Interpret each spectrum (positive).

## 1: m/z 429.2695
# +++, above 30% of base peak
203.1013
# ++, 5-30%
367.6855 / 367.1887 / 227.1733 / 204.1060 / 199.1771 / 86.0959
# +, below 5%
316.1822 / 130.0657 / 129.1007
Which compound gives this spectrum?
C20H37N4O6+; most likely C20H36N4O6 as [M+H]+. No structure assigned. Likely class: Polypeptides. (p = 0.95). RT = 112 s.
Peaks: 227.1733 C12H23N2O2+; 203.1013 C8H15N2O4+; 86.0959 C5H12N+

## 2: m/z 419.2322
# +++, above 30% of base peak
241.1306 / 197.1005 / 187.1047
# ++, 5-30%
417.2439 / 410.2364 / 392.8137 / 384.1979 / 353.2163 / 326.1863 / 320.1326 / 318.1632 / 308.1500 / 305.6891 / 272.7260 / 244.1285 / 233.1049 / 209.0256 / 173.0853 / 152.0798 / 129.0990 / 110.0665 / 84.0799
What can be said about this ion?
Not annotated. RT = 118 s

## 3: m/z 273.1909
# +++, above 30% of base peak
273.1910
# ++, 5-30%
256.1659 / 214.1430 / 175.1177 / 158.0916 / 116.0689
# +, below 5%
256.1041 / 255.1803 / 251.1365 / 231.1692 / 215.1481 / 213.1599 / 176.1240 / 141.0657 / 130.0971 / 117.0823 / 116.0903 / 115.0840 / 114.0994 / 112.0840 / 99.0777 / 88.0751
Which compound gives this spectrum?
[M+H]+ of C12H24N4O3. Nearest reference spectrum Arg-C6:0, CCCCCC(=O)NC(CCCNC(=N)N)C(=O)O; the fit is partial, so an isomer is as likely. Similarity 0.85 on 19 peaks. RT = 120 s.
Peaks: 273.1910 C12H25N4O3+ precursor; 256.1659 C12H22N3O3+; 255.1803 C12H23N4O2+; 231.1692 C11H23N2O3+; 214.1430 C11H20NO3+; 213.1599 C11H21N2O2+; 175.1177 C6H15N4O2+; 158.0916 C6H12N3O2+; 141.0657 C6H9N2O2+; 130.0971 C5H12N3O+; 88.0751 C4H10NO+

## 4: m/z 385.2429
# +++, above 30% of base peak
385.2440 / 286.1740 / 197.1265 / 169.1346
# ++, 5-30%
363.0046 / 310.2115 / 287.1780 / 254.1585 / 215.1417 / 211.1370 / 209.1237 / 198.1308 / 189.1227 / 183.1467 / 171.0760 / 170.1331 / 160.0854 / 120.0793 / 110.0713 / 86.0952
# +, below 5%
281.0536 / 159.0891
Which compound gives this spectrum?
C18H33N4O5+; most likely C18H32N4O5 as [M+H]+. No structure assigned. Likely class: Polypeptides. (p = 0.94). RT = 120 s.
Peaks: 385.2440 C18H33N4O5+ precursor; 310.2115 C16H28N3O3+; 286.1740 C13H24N3O4+; 215.1417 C15H19O+; 209.1237 C6H17N4O4+; 197.1265 C10H17N2O2+; 189.1227 C8H17N2O3+; 171.0760 C7H11N2O3+; 160.0854 C9H10N3+; 120.0793 C8H10N+; 110.0713 C5H8N3+; 86.0952 C5H12N+
Candidates for C18H32N4O5 [M+H]+, with the chance of each: CC(C)CC(NC(=O)C1CCCN1C(=O)C(N)C(C)C)C(=O)NCC(=O)O (in silico), p=0.15; CCC(C)C(NC(=O)C1CCCN1C(=O)C(N)C(C)C)C(=O)NCC(=O)O (in silico), p=0.04; none of these, p=0.81

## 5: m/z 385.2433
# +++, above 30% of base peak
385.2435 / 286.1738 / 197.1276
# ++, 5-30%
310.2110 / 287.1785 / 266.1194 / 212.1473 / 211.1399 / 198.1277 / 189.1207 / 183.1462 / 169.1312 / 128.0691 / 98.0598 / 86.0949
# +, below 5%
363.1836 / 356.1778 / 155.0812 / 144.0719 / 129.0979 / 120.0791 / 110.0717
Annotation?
C18H33N4O5+; most likely C18H32N4O5 as [M+H]+. No structure assigned. (p = 0.96). RT = 121 s.
Peaks: 385.2435 C18H33N4O5+ precursor; 310.2110 C16H28N3O3+; 286.1738 C13H24N3O4+; 211.1399 C6H19N4O4+; 198.1277 C14H16N+; 197.1276 C10H17N2O2+; 155.0812 C7H11N2O2+; 110.0717 C5H8N3+; 98.0598 C5H8NO+; 86.0949 C5H12N+
Candidates for C18H32N4O5 [M+H]+, with the chance of each: CC(C)CC(NC(=O)C1CCCN1C(=O)C(N)C(C)C)C(=O)NCC(=O)O (in silico), p=0.15; CCC(C)C(NC(=O)C1CCCN1C(=O)C(N)C(C)C)C(=O)NCC(=O)O (in silico), p=0.04; none of these, p=0.81

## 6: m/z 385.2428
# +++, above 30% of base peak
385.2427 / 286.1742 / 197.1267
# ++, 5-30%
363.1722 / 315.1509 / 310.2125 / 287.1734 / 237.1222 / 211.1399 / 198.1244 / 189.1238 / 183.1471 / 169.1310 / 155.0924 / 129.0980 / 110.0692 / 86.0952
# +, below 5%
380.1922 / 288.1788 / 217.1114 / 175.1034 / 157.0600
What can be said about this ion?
C18H33N4O5+; most likely C18H32N4O5 as [M+H]+. No structure assigned. Likely class: Polypeptides. (p = 0.94). RT = 121 s.
Peaks: 385.2427 C18H33N4O5+ precursor; 310.2125 C16H28N3O3+; 287.1734 C17H23N2O2+; 286.1742 C13H24N3O4+; 237.1222 C12H17N2O3+; 211.1399 C6H19N4O4+; 197.1267 C10H17N2O2+; 189.1238 C8H17N2O3+; 157.0600 C6H9N2O3+; 155.0924 C6H11N4O+; 86.0952 C5H12N+
Candidates for C18H32N4O5 [M+H]+, with the chance of each: CC(C)CC(NC(=O)C1CCCN1C(=O)C(N)C(C)C)C(=O)NCC(=O)O (in silico), p=0.07; CCC(C)C(NC(=O)C1CCCN1C(=O)C(N)C(C)C)C(=O)NCC(=O)O (in silico), p=0.04; none of these, p=0.89

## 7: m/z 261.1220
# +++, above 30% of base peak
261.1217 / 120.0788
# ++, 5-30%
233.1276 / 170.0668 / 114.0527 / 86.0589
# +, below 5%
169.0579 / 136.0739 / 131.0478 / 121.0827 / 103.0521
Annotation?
C14H16N2O3, [M+H]+: cyclo(Phe-4-Hyp) or an isomer (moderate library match). O=C1NC(Cc2ccccc2)C(=O)N2CC(O)CC12. Class: Organic acids and derivatives / Carboxylic acids and derivatives. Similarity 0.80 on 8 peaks. RT = 139 s.
Peaks: 261.1217 C14H17N2O3+ precursor; 233.1276 C13H17N2O2+; 170.0668 C7H10N2O3+•; 131.0478 C9H7O+

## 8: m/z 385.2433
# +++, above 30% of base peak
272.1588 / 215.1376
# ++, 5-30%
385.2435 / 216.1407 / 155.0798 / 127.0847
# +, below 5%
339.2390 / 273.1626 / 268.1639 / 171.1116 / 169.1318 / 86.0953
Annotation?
C18H33N4O5+; most likely C18H32N4O5 as [M+H]+. No structure assigned. Likely class: Polypeptides. (p = 0.99). RT = 140 s.
Peaks: 385.2435 C18H33N4O5+ precursor; 272.1588 C12H22N3O4+; 215.1376 C10H19N2O3+; 155.0798 C7H11N2O2+; 86.0953 C5H12N+
Candidates for C18H32N4O5 [M+H]+, with the chance of each: CCC(C)C(N)C(=O)NCC(=O)N1CCCC1C(=O)NC(C(=O)O)C(C)C (in silico), p=0.11; CC(C)CC(N)C(=O)NCC(=O)N1CCCC1C(=O)NC(C(=O)O)C(C)C (in silico), p=0.11; none of these, p=0.78

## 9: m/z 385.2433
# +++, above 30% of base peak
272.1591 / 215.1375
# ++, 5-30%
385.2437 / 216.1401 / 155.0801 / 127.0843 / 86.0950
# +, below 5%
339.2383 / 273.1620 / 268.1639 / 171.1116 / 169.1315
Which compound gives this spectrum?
C18H33N4O5+; most likely C18H32N4O5 as [M+H]+. No structure assigned. Likely class: Polypeptides. (p = 0.99). RT = 141 s.
Peaks: 385.2437 C18H33N4O5+ precursor; 272.1591 C12H22N3O4+; 268.1639 C13H22N3O3+; 215.1375 C10H19N2O3+; 155.0801 C7H11N2O2+; 86.0950 C5H12N+
Candidates for C18H32N4O5 [M+H]+, with the chance of each: CCC(C)C(N)C(=O)NCC(=O)N1CCCC1C(=O)NC(C(=O)O)C(C)C (in silico), p=0.11; CC(C)CC(N)C(=O)NCC(=O)N1CCCC1C(=O)NC(C(=O)O)C(C)C (in silico), p=0.11; none of these, p=0.78

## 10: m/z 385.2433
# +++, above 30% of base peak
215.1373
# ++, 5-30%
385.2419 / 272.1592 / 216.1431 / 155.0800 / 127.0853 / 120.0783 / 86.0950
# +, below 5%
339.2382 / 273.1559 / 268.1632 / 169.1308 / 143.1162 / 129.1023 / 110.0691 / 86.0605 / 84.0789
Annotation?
C18H33N4O5+; most likely C18H32N4O5 as [M+H]+. No structure assigned. Likely class: Polypeptides. (p = 0.96). RT = 142 s.
Peaks: 385.2419 C18H33N4O5+ precursor; 339.2382 C17H31N4O3+; 273.1559 C11H21N4O4+; 272.1592 C12H22N3O4+; 215.1373 C10H19N2O3+; 155.0800 C7H11N2O2+; 129.1023 C6H13N2O+; 127.0853 C6H11N2O+; 86.0950 C5H12N+
Candidates for C18H32N4O5 [M+H]+, with the chance of each: CCC(C)C(N)C(=O)NCC(=O)N1CCCC1C(=O)NC(C(=O)O)C(C)C (in silico), p=0.11; CC(C)CC(N)C(=O)NCC(=O)N1CCCC1C(=O)NC(C(=O)O)C(C)C (in silico), p=0.11; none of these, p=0.78

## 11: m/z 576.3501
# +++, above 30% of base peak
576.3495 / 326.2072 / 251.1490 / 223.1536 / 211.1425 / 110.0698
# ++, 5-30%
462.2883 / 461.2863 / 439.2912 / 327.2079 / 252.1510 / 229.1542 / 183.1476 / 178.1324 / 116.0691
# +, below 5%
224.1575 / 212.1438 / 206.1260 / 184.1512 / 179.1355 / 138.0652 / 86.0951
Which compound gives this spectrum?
C28H46N7O6+; most likely C28H45N7O6 as [M+H]+. No structure assigned. Likely class: Polypeptides. (p = 0.99). RT = 147 s.
Peaks: 576.3495 C28H46N7O6+ precursor; 229.1542 C11H21N2O3+; 211.1425 C11H19N2O2+; 183.1476 C10H19N2O+; 178.1324 C10H16N3+; 138.0652 C6H8N3O+; 110.0698 C5H8N3+
Candidates for C28H45N7O6 [M+H]+, with the chance of each: CC(C)CC(NC(=O)C1CCCN1C(=O)C(CC(C)C)NC(=O)C(N)Cc1cnc[nH]1)C(=O)N1CCCC1C(=O)O, p=0.13; CCC(C)C(NC(=O)C1CCCN1C(=O)C(NC(=O)C(N)Cc1cnc[nH]1)C(C)CC)C(=O)N1CCCC1C(=O)O (in silico), p=0.04; CCC(C)C(NC(=O)C(N)Cc1cnc[nH]1)C(=O)N1CCCC1C(=O)NC(CC(C)C)C(=O)N1CCCC1C(=O)O (in silico), p=0.03; none of these, p=0.80

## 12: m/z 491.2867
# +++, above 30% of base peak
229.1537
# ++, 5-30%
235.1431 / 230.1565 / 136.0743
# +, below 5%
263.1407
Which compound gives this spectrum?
Composition C25H39N4O6+; not identified further. (p = 0.99). RT = 151 s.
Peaks: 235.1431 C13H19N2O2+; 229.1537 C11H21N2O3+; 136.0743 C8H10NO+

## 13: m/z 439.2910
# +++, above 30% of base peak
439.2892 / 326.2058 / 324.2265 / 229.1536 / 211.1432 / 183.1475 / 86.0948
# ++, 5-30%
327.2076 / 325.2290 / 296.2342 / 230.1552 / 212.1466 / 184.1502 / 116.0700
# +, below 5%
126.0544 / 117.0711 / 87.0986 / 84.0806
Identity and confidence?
C22H39N4O5+; most likely C22H38N4O5 as [M+H]+. No structure assigned. Likely class: Polypeptides. (p = 0.97). RT = 155 s.
Peaks: 439.2892 C22H39N4O5+ precursor; 326.2058 C16H28N3O4+; 324.2265 C17H30N3O3+; 229.1536 C11H21N2O3+; 211.1432 C11H19N2O2+; 183.1475 C10H19N2O+; 116.0700 C5H10NO2+
Candidates for C22H38N4O5 [M+H]+, with the chance of each: CC(C)CC(N)C(=O)N1CCCC1C(=O)NC(CC(C)C)C(=O)N1CCCC1C(=O)O (in silico), p=0.07; CCC(C)C(N)C(=O)N1CCCC1C(=O)NC(CC(C)C)C(=O)N1CCCC1C(=O)O (in silico), p=0.04; CCC(C)C(NC(=O)C1CCCN1C(=O)C(N)CC(C)C)C(=O)N1CCCC1C(=O)O (in silico), p=0.03; none of these, p=0.86

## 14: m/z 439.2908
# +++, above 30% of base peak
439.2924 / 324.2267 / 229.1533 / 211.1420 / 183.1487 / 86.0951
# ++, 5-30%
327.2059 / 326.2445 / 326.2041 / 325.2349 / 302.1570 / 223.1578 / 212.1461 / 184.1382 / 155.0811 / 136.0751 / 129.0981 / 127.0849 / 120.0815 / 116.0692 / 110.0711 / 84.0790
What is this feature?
C22H39N4O5+; most likely C22H38N4O5 as [M+H]+. No structure assigned. Likely class: Polypeptides. (p = 0.92). RT = 157 s.
Peaks: 439.2924 C22H39N4O5+ precursor; 326.2041 C16H28N3O4+; 324.2267 C17H30N3O3+; 302.1570 C12H22N4O5+•; 229.1533 C11H21N2O3+; 211.1420 C11H19N2O2+; 183.1487 C10H19N2O+; 155.0811 C7H11N2O2+; 136.0751 C8H10NO+; 120.0815 C8H10N+; 110.0711 C5H8N3+; 86.0951 C5H12N+

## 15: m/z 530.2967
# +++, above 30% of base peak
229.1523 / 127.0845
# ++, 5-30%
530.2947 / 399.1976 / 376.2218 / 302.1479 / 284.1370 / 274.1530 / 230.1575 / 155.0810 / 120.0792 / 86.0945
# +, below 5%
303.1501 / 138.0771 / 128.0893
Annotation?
C27H40N5O6+; most likely C27H39N5O6 as [M+H]+. No structure assigned. Likely class: Polypeptides. (p = 0.96). RT = 162 s.
Peaks: 530.2947 C27H40N5O6+ precursor; 376.2218 C20H30N3O4+; 302.1479 C16H20N3O3+; 284.1370 C16H18N3O2+; 274.1530 C15H20N3O2+; 155.0810 C7H11N2O2+; 120.0792 C8H10N+
Candidates for C27H39N5O6 [M+H]+, with the chance of each: CCC(C)C(NC(=O)C1CCCN1C(=O)C(Cc1ccccc1)NC(=O)C1CCCN1C(=O)CN)C(=O)O, p=0.49; CC(C)CC(NC(=O)C1CCCN1C(=O)C(Cc1ccccc1)NC(=O)C1CCCN1C(=O)CN)C(=O)O, p=0.21; none of these, p=0.30

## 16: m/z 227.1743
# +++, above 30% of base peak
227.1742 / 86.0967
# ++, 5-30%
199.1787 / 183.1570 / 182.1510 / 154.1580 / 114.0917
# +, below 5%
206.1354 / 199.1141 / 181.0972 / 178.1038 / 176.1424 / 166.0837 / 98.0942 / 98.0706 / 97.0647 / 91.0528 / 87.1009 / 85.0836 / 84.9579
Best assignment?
C12H23N2O2+; most likely C12H22N2O2 as [M+H]+. No structure assigned. Likely class: Carboxylic acids and derivatives. (p = 0.96). RT = 168 s.
Peaks: 227.1742 C12H23N2O2+ precursor; 199.1787 C11H23N2O+; 154.1580 C10H20N+; 114.0917 C6H12NO+; 91.0528 C7H7+; 86.0967 C5H12N+
Candidates for C12H22N2O2 [M+H]+, with the chance of each: Cyclo(L-leucyl-leucyl), CC(C)CC1NC(=O)C(CC(C)C)NC1=O, p=0.51; Cyclo-(Leu-Ile), CCC(C)C1N=C(O)C(CC(C)C)N=C1O, p=0.04; none of these, p=0.45

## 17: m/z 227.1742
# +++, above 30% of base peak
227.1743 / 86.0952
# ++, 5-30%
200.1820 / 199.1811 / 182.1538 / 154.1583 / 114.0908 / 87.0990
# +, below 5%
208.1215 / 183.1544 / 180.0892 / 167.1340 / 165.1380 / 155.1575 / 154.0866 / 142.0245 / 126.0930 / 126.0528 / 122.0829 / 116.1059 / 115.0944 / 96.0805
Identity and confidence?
C12H23N2O2+; most likely C12H22N2O2 as [M+H]+. No structure assigned. (p = 0.96). RT = 168 s.
Peaks: 227.1743 C12H23N2O2+ precursor; 199.1811 C11H23N2O+; 182.1538 C11H20NO+; 165.1380 C10H17N2+; 154.1583 C10H20N+; 154.0866 C8H12NO2+; 116.1059 C6H14NO+; 114.0908 C6H12NO+; 96.0805 C6H10N+; 86.0952 C5H12N+
Candidates for C12H22N2O2 [M+H]+, with the chance of each: Cyclo(L-leucyl-leucyl), CC(C)CC1NC(=O)C(CC(C)C)NC1=O, p=0.51; Cyclo-(Leu-Ile), CCC(C)C1N=C(O)C(CC(C)C)N=C1O, p=0.04; none of these, p=0.45

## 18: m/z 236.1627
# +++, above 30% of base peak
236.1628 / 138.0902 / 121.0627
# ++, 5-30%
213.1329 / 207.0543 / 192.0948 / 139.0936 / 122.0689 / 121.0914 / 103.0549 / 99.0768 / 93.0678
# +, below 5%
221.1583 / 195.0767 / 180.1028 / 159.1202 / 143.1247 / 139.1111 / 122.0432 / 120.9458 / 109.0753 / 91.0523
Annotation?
No annotation. RT = 182 s

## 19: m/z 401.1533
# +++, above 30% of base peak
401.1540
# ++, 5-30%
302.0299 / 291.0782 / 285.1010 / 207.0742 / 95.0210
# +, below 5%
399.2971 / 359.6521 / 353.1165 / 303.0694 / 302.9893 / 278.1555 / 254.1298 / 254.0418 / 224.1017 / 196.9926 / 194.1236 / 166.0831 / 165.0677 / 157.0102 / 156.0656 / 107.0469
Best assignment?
Unknown. RT = 189 s

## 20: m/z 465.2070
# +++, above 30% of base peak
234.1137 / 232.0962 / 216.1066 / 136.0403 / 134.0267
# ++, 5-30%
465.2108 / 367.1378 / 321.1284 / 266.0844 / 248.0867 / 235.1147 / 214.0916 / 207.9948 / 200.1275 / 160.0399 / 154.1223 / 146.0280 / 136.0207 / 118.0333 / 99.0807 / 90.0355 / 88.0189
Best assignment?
Unassigned. RT = 203 s

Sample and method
Species named by the depositors: Homo sapiens
MS platform: maXis
Preparation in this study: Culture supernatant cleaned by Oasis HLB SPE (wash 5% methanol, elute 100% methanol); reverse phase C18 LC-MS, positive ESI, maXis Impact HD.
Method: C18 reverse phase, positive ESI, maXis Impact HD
Extract: SPE, 100% methanol elution
Setting: anaerobic
Material: culture supernatant
Medium: reinforced clostridial medium
Dataset: HMP cultures full set
